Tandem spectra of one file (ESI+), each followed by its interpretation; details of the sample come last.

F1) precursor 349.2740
81.070 = 3 (C6H9+)
93.070 = 2 (C7H9+)
95.085 = 4 (C7H11+)
107.086 = 3 (C8H11+)
109.065 = 3 (C7H9O+)
119.086 = 3 (C9H11+)
121.101 = 4 (C9H13+)
123.080 = 26 (C8H11O+)
137.096 = 2 (C9H13O+)
149.132 = 2 (C11H17+)
179.143 = 20 (C12H19O+ loss of C10H18O2)
293.211 = 20 (C18H29O3+ loss of C4H8)
331.263 = 5 (C22H35O2+ loss of H2O)
349.274 = 100 (C22H37O3+ (precursor))
Interpretation: Ion formula C22H37O3+; adduct and structure open. Observed at 5.4 min.

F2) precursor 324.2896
81.070 = 69 (C6H9+)
83.086 = 28 (C6H11+)
93.070 = 26 (C7H9+)
95.086 = 87 (C7H11+)
97.101 = 26 (C7H13+)
109.101 = 40 (C8H13+)
121.101 = 21 (C9H13+)
123.117 = 17 (C9H15+)
133.101 = 22 (C10H13+ loss of C10H25NO2)
245.226 = 17 (C18H29+ loss of C2H9NO2)
282.316 = 19
306.279 = 35 (C20H36NO+ loss of H2O)
307.262 = 39 (C20H35O2+ loss of NH3)
324.290 = 100 (C20H38NO2+ (precursor))
Interpretation: Ion formula C20H38NO2+; adduct and structure open. Observed at 5.4 min.

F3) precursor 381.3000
81.070 = 9 (C6H9+)
95.085 = 10 (C7H11+)
99.080 = 13 (C6H11O+)
109.101 = 7 (C8H13+)
123.080 = 15 (C8H11O+)
133.101 = 10 (C10H13+)
179.143 = 34 (C12H19O+)
251.201 = 20 (C16H27O2+ loss of C7H14O2)
293.211 = 14 (C18H29O3+ loss of C5H12O)
303.268 = 20 (C21H35O+ loss of C2H6O3)
321.279 = 8 (C21H37O2+ loss of C2H4O2)
331.263 = 62 (C22H35O2+ loss of CH6O2)
349.274 = 100 (C22H37O3+ loss of CH4O)
363.289 = 48 (C23H39O3+ loss of H2O)
Interpretation: Ion formula C23H41O4+; adduct and structure open. Observed at 5.5 min.

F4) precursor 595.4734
79.054 = 54 (C6H7+)
81.070 = 68 (C6H9+)
91.054 = 26 (C7H7+)
93.070 = 83 (C7H9+)
95.086 = 68 (C7H11+)
105.070 = 11 (C8H9+)
107.086 = 39 (C8H11+)
109.101 = 30 (C8H13+)
119.086 = 26 (C9H11+)
121.101 = 39 (C9H13+)
131.086 = 12 (C10H11+)
133.101 = 14 (C10H13+)
135.117 = 15 (C10H15+)
595.473 = 100 (C39H63O4+ (precursor))
Interpretation: Ion formula C39H63O4+; adduct and structure open. Observed at 5.5 min.

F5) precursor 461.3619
81.070 = 26 (C6H9+)
83.086 = 100 (C6H11+)
95.086 = 29 (C7H11+)
97.101 = 27 (C7H13+)
109.101 = 12 (C8H13+)
121.101 = 10 (C9H13+)
133.101 = 12 (C10H13+)
135.117 = 12 (C10H15+)
137.132 = 8 (C10H17+)
149.133 = 8 (C11H17+)
161.133 = 10 (C12H17+)
409.346 = 85
426.348 = 14 (C29H46O2+•)
444.355 = 29
Interpretation: Ion formula C29H49O4+; adduct and structure open. Observed at 5.6 min.

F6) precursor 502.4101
81.070 = 5 (C6H9+)
83.086 = 4
85.101 = 5 (C6H13+)
95.086 = 19 (C7H11+)
109.101 = 78 (C8H13+)
119.086 = 7 (C9H11+)
123.117 = 4
155.107 = 13 (C9H15O2+)
173.117 = 35 (C9H17O3+)
212.045 = 3
229.144 = 91 (C12H21O4+)
239.237 = 4
313.273 = 100 (C19H37O3+ loss of C9H19NO3)
467.372 = 49 (C28H51O5+ loss of H2O + NH3)
Interpretation: Ion formula C28H56NO6+; adduct and structure open. Observed at 5.9 min.

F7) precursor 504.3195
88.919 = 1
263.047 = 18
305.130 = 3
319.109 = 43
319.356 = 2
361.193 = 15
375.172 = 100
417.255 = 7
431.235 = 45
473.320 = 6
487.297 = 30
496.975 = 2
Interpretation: Unknown. Observed at 5.9 min.

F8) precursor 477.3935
81.070 = 12 (C6H9+)
83.085 = 10 (C6H11+)
95.086 = 14 (C7H11+)
97.101 = 12 (C7H13+)
105.070 = 8 (C8H9+)
123.080 = 12 (C8H11O+)
127.075 = 38 (C7H11O2+)
139.075 = 97 (C8H11O2+)
151.076 = 8 (C9H11O2+)
177.091 = 10 (C11H13O2+)
347.329 = 12 (C24H43O+ loss of C6H10O3)
417.371 = 24 (C28H49O2+ loss of C2H4O2)
445.368 = 100 (C29H49O3+ loss of CH4O)
477.397 = 46 (C30H53O4+ (precursor))
Interpretation: Ion formula C30H53O4+; adduct and structure open. Observed at 6.0 min.

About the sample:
Species: Cucumis melo
MS platform: q-exactive
Run details: time: 45 days plant; material: stem; treatment: untreated seeds (control)
Data set: Bacterized plants 2 - control and 3610
Tags: Bacillus, melon
